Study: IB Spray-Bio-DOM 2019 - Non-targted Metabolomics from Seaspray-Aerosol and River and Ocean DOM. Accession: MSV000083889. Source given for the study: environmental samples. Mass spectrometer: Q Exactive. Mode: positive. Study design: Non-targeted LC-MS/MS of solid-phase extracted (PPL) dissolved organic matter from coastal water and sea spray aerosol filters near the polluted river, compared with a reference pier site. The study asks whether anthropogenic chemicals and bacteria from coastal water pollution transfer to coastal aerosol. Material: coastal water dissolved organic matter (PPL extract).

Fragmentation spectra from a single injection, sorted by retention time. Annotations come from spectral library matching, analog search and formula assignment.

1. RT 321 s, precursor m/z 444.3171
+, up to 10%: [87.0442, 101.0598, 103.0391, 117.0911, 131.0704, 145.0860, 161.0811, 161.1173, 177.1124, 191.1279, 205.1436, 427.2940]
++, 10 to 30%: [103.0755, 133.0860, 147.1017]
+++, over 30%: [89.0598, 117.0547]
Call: C20H46NO9+; most likely C20H42O9 as [M+NH4]+. No structure assigned. Estimated probability 0.94.
Peak formulas, by exact mass: 87.0442 C4H7O2+; 89.0598 C4H9O2+; 101.0598 C5H9O2+; 103.0755 C5H11O2+; 117.0547 C5H9O3+; 131.0704 C6H11O3+; 147.1017 C7H15O3+; 161.0811 C7H13O4+; 177.1124 C8H17O4+; 191.1279 C9H19O4+

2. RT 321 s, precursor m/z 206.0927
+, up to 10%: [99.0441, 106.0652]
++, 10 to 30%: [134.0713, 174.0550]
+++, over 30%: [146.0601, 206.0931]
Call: C10H12N3O2+; most likely C10H11N3O2 as [M+H]+. No structure assigned. Estimated probability 0.85.
Peak formulas, by exact mass: 134.0713 C7H8N3+ (C3H4O2 lost); 146.0601 C9H8NO+ (CH4N2O lost); 206.0931 precursor

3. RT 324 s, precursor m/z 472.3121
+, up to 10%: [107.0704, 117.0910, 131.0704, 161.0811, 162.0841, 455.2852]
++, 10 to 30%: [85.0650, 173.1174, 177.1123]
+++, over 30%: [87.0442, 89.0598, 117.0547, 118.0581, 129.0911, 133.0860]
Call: C21H46NO10+; most likely C21H42O10 as [M+NH4]+. No structure assigned. Estimated probability 0.99.
Peak formulas, by exact mass: 85.0650 C5H9O+; 87.0442 C4H7O2+; 89.0598 C4H9O2+; 117.0547 C5H9O3+; 117.0910 C6H13O2+; 129.0911 C7H13O2+; 161.0811 C7H13O4+; 173.1174 C9H17O3+; 177.1123 C8H17O4+; 455.2852 C21H43O10+ (NH3 lost)
Chance of each structure for C21H42O10 [M+NH4]+: C=CCOCCOCCOCCOCCOCCOCCOCCOCCOCCO (36%); not listed (64%)

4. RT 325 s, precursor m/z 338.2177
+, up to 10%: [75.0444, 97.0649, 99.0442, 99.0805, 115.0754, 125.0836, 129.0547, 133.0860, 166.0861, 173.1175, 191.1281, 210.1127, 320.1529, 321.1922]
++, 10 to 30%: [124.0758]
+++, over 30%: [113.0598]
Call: The ion is C15H32NO7+. Estimated probability 0.99.
Peak formulas, by exact mass: 99.0442 C5H7O2+; 113.0598 C6H9O2+; 115.0754 C6H11O2+

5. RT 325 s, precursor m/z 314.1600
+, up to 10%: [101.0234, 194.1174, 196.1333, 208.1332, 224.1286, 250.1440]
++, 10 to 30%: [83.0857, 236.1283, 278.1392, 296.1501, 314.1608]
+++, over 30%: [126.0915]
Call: The ion is C15H24NO6+. Estimated probability 0.97.
Peak formulas, by exact mass: 83.0857 C6H11+; 126.0915 C7H12NO+; 196.1333 C11H18NO2+; 236.1283 C13H18NO3+ (C2H6O3 lost); 250.1440 C14H20NO3+ (CH2O2 + H2O lost); 278.1392 C15H20NO4+ (2 H2O lost); 296.1501 C15H22NO5+ (H2O lost); 314.1608 precursor

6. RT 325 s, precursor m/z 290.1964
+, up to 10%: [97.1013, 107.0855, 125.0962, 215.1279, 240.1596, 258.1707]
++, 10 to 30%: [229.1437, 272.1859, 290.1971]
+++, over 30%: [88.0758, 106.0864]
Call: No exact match. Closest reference: a known compound, O=C(CCCCCCCCCO)N(CCO)CCO ([M+H]+ 276.2169), shifted by +13.9793 (+O -H2). Formula C14H27NO5, [M+H]+. Treat the relationship as a lead only.
Peak formulas, by exact mass: 88.0758 C4H10NO+; 97.1013 C7H13+; 106.0864 C4H12NO2+; 107.0855 C8H11+; 125.0962 C8H13O+; 229.1437 C12H21O4+ (C2H7NO lost); 272.1859 C14H26NO4+ (H2O lost); 290.1971 precursor

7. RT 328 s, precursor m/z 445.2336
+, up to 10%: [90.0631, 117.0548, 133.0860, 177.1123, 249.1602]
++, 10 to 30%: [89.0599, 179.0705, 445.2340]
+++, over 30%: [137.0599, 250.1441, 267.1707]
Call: C24H33N2O6+; most likely C24H32N2O6 as [M+H]+. No structure assigned. Estimated probability 0.98.
Peak formulas, by exact mass: 137.0599 C8H9O2+; 179.0705 C10H11O3+; 249.1602 C14H21N2O2+; 250.1441 C14H20NO3+; 267.1707 C14H23N2O3+; 445.2340 precursor
Chance of each structure for C24H32N2O6 [M+H]+: JBIR-94, COc1cc(CCC(=O)NCCCCNC(=O)CCc2ccc(O)c(OC)c2)ccc1O (50%); COc1ccc(CCC(=O)NCCCCNC(=O)CCc2ccc(OC)c(O)c2)cc1O (in silico) (5%); not listed (45%)

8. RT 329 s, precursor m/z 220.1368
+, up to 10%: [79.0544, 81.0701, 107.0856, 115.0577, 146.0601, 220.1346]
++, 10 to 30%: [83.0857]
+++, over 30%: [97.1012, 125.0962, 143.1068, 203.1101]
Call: The ion is C10H22NO2S+. Likely class: Lactones. Estimated probability 0.96.
Peak formulas, by exact mass: 81.0701 C6H9+; 83.0857 C6H11+; 97.1012 C7H13+; 107.0856 C8H11+; 115.0577 C6H11S+; 125.0962 C8H13O+ (C2H9NOS lost); 143.1068 C8H15O2+ (C2H7NS lost); 203.1101 C10H19O2S+ (NH3 lost); 220.1346 precursor

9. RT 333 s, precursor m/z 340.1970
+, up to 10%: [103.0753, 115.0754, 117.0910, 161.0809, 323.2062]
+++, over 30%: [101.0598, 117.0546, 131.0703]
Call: C14H30NO8+; most likely C14H26O8 as [M+NH4]+. No structure assigned. Estimated probability 0.95.
Peak formulas, by exact mass: 101.0598 C5H9O2+; 103.0753 C5H11O2+; 117.0546 C5H9O3+; 131.0703 C6H11O3+; 161.0809 C7H13O4+
Chance of each structure for C14H26O8 [M+NH4]+: COC(=O)COCCOCCOCCOCCOCC(C)=O (in silico) (13%); COC(=O)CCOCCOCCOCCOCCC(=O)OC (3%); O=CCCOCCOCCOCCOCCOCCC(=O)O (3%); not listed (81%)

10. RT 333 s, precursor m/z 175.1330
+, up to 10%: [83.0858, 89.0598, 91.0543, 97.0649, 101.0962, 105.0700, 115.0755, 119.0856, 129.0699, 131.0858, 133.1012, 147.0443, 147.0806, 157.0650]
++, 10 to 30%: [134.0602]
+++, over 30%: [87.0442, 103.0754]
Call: The ion is C9H19O3+. Estimated probability 0.99.
Peak formulas, by exact mass: 87.0442 C4H7O2+ (C5H12O lost); 97.0649 C6H9O+ (C3H10O2 lost); 103.0754 C5H11O2+ (C4H8O lost)

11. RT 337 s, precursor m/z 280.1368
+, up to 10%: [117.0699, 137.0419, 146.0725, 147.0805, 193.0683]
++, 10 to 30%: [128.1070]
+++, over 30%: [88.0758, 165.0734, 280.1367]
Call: [M+H]+, C15H21NO2S, CSc1ccc(C(=O)C(C)(C)N2CCOCC2)cc1, 2-Methyl-4'-(methylthio)-2-morpholinopropiophenone [level 2].
Peak formulas, by exact mass: 88.0758 C4H10NO+ from *N1CCOCC1; 117.0699 C9H9+; 128.1070 C7H14NO+ from *C(C)(C)N1CCOCC1; 137.0419 C8H9S+; 165.0734 C10H13S+; 193.0683 C11H13OS+ from *C(C)(C)C(=O)c1ccc(SC)cc1; 280.1367 precursor

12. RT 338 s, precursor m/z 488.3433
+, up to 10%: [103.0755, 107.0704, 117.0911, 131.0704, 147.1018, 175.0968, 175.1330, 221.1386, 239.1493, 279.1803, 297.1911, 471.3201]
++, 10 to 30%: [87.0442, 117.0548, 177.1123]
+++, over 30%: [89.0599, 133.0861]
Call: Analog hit: undecaethylene glycol | OCCOCCOCCOCCOCCOCCOCCOCCOCCOCCOCCO | [M+NH4]+ | delta -31.9898 | -O2. That gives C22H46O10 ([M+NH4]+). Likely change: two oxygens fewer. Treat the relationship as a lead only.
Peak formulas, by exact mass: 87.0442 C4H7O2+; 89.0599 C4H9O2+; 131.0704 C6H11O3+; 175.0968 C8H15O4+; 177.1123 C8H17O4+; 221.1386 C10H21O5+; 239.1493 C10H23O6+

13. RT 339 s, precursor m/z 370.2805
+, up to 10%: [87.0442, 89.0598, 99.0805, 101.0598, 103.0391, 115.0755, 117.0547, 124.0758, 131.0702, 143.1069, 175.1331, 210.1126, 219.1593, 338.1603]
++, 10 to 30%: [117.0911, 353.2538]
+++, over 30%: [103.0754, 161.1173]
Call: C17H40NO7+; most likely C17H36O7 as [M+NH4]+. No structure assigned. Likely class: Organooxygen compounds. Estimated probability 0.96.
Peak formulas, by exact mass: 87.0442 C4H7O2+; 89.0598 C4H9O2+; 101.0598 C5H9O2+; 103.0391 C4H7O3+; 103.0754 C5H11O2+; 115.0755 C6H11O2+; 117.0547 C5H9O3+; 117.0911 C6H13O2+; 161.1173 C8H17O3+; 175.1331 C9H19O3+; 353.2538 C17H37O7+ (NH3 lost)
Chance of each structure for C17H36O7 [M+NH4]+: CC(O)COC(C)COC(C)COC(C)COC(C)COCCO (in silico) (7%); OCCCOCCCOCCCOCCCOCCOCCCO (in silico) (3%); not listed (90%)

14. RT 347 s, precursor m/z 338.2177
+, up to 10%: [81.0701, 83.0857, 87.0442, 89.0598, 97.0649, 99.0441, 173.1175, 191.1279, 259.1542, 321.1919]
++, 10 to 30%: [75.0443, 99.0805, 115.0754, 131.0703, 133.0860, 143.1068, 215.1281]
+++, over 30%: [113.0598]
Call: C15H32NO7+; most likely C15H28O7 as [M+NH4]+. No structure assigned. Estimated probability 0.96.
Peak formulas, by exact mass: 75.0443 C3H7O2+; 81.0701 C6H9+; 87.0442 C4H7O2+; 89.0598 C4H9O2+; 97.0649 C6H9O+; 99.0441 C5H7O2+; 99.0805 C6H11O+; 113.0598 C6H9O2+; 115.0754 C6H11O2+; 131.0703 C6H11O3+; 143.1068 C8H15O2+; 173.1175 C9H17O3+; 191.1279 C9H19O4+; 259.1542 C13H23O5+ (C2H9NO2 lost); 321.1919 C15H29O7+ (NH3 lost)

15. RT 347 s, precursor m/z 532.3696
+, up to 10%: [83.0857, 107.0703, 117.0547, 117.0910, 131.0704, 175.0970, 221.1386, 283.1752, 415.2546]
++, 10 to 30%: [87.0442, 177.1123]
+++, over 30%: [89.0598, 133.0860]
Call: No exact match. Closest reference: dodecaethylene glycol, OCCOCCOCCOCCOCCOCCOCCOCCOCCOCCOCCOCCO ([M+NH4]+ 564.3590), shifted by -31.9898 (-O2). Ion C24H54NO11+, neutral C24H50O11. Likely change: two oxygens fewer. The link is tentative.
Peak formulas, by exact mass: 87.0442 C4H7O2+; 89.0598 C4H9O2+; 117.0910 C6H13O2+; 131.0704 C6H11O3+; 175.0970 C8H15O4+; 177.1123 C8H17O4+; 221.1386 C10H21O5+

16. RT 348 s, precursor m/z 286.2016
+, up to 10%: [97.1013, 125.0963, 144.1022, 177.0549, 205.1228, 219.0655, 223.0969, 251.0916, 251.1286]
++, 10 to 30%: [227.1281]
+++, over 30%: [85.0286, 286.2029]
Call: [M+H]+ of CAR 8:1, C15H27NO4 (rule-based lipid annotation).
Peak formulas, by exact mass: 85.0286 C4H5O2+; 97.1013 C7H13+; 125.0963 C8H13O+; 227.1281 C12H19O4+ (C3H9N lost); 286.2029 precursor

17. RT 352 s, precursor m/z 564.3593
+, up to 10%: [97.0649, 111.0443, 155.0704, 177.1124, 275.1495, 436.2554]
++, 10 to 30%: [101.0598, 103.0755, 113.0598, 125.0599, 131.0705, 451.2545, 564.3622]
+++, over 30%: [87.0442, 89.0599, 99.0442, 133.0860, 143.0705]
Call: C24H54NO13+; most likely C24H50O13 as [M+NH4]+. No structure assigned. Likely class: Organooxygen compounds. Estimated probability 0.93.
Peak formulas, by exact mass: 87.0442 C4H7O2+; 89.0599 C4H9O2+; 97.0649 C6H9O+; 99.0442 C5H7O2+; 101.0598 C5H9O2+; 103.0755 C5H11O2+; 111.0443 C6H7O2+; 113.0598 C6H9O2+; 125.0599 C7H9O2+; 131.0705 C6H11O3+; 143.0705 C7H11O3+; 155.0704 C8H11O3+; 177.1124 C8H17O4+; 275.1495 C13H23O6+; 451.2545 C21H39O10+; 564.3622 precursor
Chance of each structure for C24H50O13 [M+NH4]+: dodecaethylene glycol, OCCOCCOCCOCCOCCOCCOCCOCCOCCOCCOCCOCCO (20%); not listed (80%)

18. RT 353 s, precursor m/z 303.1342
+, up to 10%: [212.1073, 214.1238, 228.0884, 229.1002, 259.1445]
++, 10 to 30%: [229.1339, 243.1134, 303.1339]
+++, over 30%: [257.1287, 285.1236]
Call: The ion is C16H19N2O4+. Estimated probability 1.00.
Peak formulas, by exact mass: 229.1339 C14H17N2O+ (C2H2O3 lost); 243.1134 C14H15N2O2+ (C2H4O2 lost); 257.1287 C15H17N2O2+ (CH2O2 lost); 285.1236 C16H17N2O3+ (H2O lost); 303.1339 precursor

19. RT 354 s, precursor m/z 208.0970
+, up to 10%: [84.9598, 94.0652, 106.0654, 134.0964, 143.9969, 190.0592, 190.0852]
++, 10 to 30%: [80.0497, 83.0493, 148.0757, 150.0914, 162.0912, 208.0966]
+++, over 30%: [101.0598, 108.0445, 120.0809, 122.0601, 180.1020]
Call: The ion is C11H14NO3+. Estimated probability 0.99.
Peak formulas, by exact mass: 80.0497 C5H6N+; 83.0493 C5H7O+; 94.0652 C6H8N+; 101.0598 C5H9O2+; 108.0445 C6H6NO+; 120.0809 C8H10N+ (C3H4O3 lost); 122.0601 C7H8NO+ (C4H6O2 lost); 134.0964 C9H12N+ (C2H2O3 lost); 148.0757 C9H10NO+ (C2H4O2 lost); 150.0914 C9H12NO+ (C2H2O2 lost); 162.0912 C10H12NO+ (CH2O2 lost); 180.1020 C10H14NO2+ (CO lost); 208.0966 precursor
Chance of each structure: 5-[2-formyl-5-(hydroxymethyl)pyrrol-1-yl]pentanoic acid, O=Cc1ccc(CO)n1CCCCC(=O)O as [M+H-H2O]+ (in silico) (6%); CC(C)C1C(=O)OCc2ccc(C=O)n21 as [M+H]+ (6%); CC(CC(=O)O)Cn1c(C=O)ccc1CO as [M+H-H2O]+ (in silico) (3%); not listed (85%)

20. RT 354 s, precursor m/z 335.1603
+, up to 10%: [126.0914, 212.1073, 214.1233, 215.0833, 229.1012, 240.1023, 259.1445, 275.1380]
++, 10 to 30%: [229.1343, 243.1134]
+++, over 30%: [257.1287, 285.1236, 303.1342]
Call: C17H23N2O5+; most likely C17H22N2O5 as [M+H]+. No structure assigned. Estimated probability 0.93.
Peak formulas, by exact mass: 229.1343 C14H17N2O+; 243.1134 C14H15N2O2+ (C3H8O3 lost); 257.1287 C15H17N2O2+ (C2H6O3 lost); 259.1445 C15H19N2O2+ (C2H4O3 lost); 285.1236 C16H17N2O3+ (CH6O2 lost); 303.1342 C16H19N2O4+ (CH4O lost)

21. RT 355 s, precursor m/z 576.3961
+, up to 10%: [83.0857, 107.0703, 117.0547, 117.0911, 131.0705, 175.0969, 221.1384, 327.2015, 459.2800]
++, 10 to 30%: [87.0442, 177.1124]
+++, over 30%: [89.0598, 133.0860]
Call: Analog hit: undecaethylene glycol | OCCOCCOCCOCCOCCOCCOCCOCCOCCOCCOCCO | [M+NH4]+ | delta +56.0626 | +C4H8. Formula C26H54O12, [M+NH4]+. The formula is firmer than the structure.
Peak formulas, by exact mass: 87.0442 C4H7O2+; 89.0598 C4H9O2+; 131.0705 C6H11O3+; 175.0969 C8H15O4+; 177.1124 C8H17O4+; 221.1384 C10H21O5+; 327.2015 C14H31O8+

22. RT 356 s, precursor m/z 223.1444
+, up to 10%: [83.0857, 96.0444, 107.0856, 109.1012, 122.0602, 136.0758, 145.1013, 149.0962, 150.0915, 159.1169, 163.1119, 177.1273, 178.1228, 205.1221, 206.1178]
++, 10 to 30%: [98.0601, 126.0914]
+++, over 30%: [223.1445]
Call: The ion is C12H19N2O2+. Estimated probability 0.98.
Peak formulas, by exact mass: 83.0857 C6H11+; 96.0444 C5H6NO+; 98.0601 C5H8NO+; 107.0856 C8H11+; 109.1012 C8H13+; 122.0602 C7H8NO+; 126.0914 C7H12NO+ (C5H7NO lost); 136.0758 C8H10NO+ (C4H9NO lost); 145.1013 C11H13+ (CH6N2O2 lost); 149.0962 C10H13O+ (C2H6N2O lost); 150.0915 C9H12NO+ (C3H7NO lost); 163.1119 C11H15O+ (CH4N2O lost); 178.1228 C11H16NO+ (CH3NO lost); 206.1178 C12H16NO2+ (NH3 lost); 223.1445 precursor

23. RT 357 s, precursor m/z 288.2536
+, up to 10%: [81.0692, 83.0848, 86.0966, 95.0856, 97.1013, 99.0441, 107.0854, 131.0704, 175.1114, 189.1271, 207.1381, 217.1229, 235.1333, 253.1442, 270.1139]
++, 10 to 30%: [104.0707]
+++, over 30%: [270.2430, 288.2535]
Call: C16H34NO3+; most likely C16H33NO3 as [M+H]+. No structure assigned. Estimated probability 0.71.
Peak formulas, by exact mass: 81.0692 C6H9+; 83.0848 C6H11+; 86.0966 C5H12N+; 95.0856 C7H11+; 97.1013 C7H13+; 99.0441 C5H7O2+; 104.0707 C4H10NO2+; 107.0854 C8H11+; 131.0704 C6H11O3+; 270.2430 C16H32NO2+ (H2O lost); 288.2535 precursor
Chance of each structure for C16H33NO3 [M+H]+: carboxymethyl-(2-hydroxydodecyl)-dimethylazanium, CCCCCCCCCCC(O)C[N+](C)(C)CC(=O)[O-] (29%); not listed (71%)

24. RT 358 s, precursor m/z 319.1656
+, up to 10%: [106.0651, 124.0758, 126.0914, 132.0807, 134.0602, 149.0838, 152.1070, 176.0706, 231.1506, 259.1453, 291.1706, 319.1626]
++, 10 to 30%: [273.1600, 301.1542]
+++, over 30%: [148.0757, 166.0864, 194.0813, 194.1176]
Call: C17H23N2O4+; most likely C17H22N2O4 as [M+H]+. No structure assigned. Estimated probability 0.91.
Peak formulas, by exact mass: 124.0758 C7H10NO+; 148.0757 C9H10NO+; 166.0864 C9H12NO2+; 176.0706 C10H10NO2+; 194.0813 C10H12NO3+; 194.1176 C11H16NO2+; 273.1600 C16H21N2O2+ (CH2O2 lost); 291.1706 C16H23N2O3+ (CO lost); 301.1542 C17H21N2O3+ (H2O lost); 319.1626 precursor

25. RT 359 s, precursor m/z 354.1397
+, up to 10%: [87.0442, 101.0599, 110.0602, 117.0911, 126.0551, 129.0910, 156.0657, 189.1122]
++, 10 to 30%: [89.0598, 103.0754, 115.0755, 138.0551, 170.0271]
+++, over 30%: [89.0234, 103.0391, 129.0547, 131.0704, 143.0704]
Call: Precursor ion composition C13H24NO10+; no structure assigned.
Peak formulas, by exact mass: 87.0442 C4H7O2+; 89.0234 C3H5O3+; 89.0598 C4H9O2+; 101.0599 C5H9O2+; 103.0391 C4H7O3+; 103.0754 C5H11O2+; 115.0755 C6H11O2+; 117.0911 C6H13O2+; 129.0547 C6H9O3+; 129.0910 C7H13O2+; 131.0704 C6H11O3+; 143.0704 C7H11O3+; 156.0657 C7H10NO3+; 189.1122 C9H17O4+

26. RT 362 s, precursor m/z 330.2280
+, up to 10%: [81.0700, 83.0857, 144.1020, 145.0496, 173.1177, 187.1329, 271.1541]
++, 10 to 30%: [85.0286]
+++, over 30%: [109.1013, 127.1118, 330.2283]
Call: The ion is C17H32NO5+. Estimated probability 1.00.
Peak formulas, by exact mass: 85.0286 C4H5O2+; 109.1013 C8H13+; 127.1118 C8H15O+; 144.1020 C7H14NO2+; 271.1541 C14H23O5+ (C3H9N lost); 330.2283 precursor

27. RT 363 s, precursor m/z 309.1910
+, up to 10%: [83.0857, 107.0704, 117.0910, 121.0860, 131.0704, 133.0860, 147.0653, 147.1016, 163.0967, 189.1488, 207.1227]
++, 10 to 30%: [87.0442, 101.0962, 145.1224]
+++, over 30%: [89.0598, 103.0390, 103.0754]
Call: C14H29O7+; most likely C14H28O7 as [M+H]+. No structure assigned. Estimated probability 0.98.
Peak formulas, by exact mass: 83.0857 C6H11+; 87.0442 C4H7O2+; 89.0598 C4H9O2+; 101.0962 C6H13O+; 103.0390 C4H7O3+; 103.0754 C5H11O2+; 117.0910 C6H13O2+; 121.0860 C5H13O3+; 131.0704 C6H11O3+; 145.1224 C8H17O2+; 147.0653 C6H11O4+; 147.1016 C7H15O3+; 207.1227 C9H19O5+

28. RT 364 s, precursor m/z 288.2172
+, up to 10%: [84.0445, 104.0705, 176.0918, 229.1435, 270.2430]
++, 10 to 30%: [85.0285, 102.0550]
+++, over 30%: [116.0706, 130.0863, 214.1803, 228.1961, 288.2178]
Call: The ion is C15H30NO4+. Likely class: Carboxylic acids and derivatives. Estimated probability 1.00.
Peak formulas, by exact mass: 84.0445 C4H6NO+; 85.0285 C4H5O2+; 102.0550 C4H8NO2+; 116.0706 C5H10NO2+; 130.0863 C6H12NO2+; 176.0918 C7H14NO4+; 214.1803 C12H24NO2+ (C3H6O2 lost); 228.1961 C13H26NO2+ (C2H4O2 lost); 229.1435 C12H21O4+ (C3H9N lost); 288.2178 precursor

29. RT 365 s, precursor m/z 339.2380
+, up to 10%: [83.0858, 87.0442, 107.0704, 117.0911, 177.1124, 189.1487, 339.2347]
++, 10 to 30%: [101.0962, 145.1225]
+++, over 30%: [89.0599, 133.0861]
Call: The ion is C16H35O7+. Estimated probability 1.00.
Peak formulas, by exact mass: 89.0599 C4H9O2+; 101.0962 C6H13O+; 145.1225 C8H17O2+; 177.1124 C8H17O4+; 339.2347 precursor
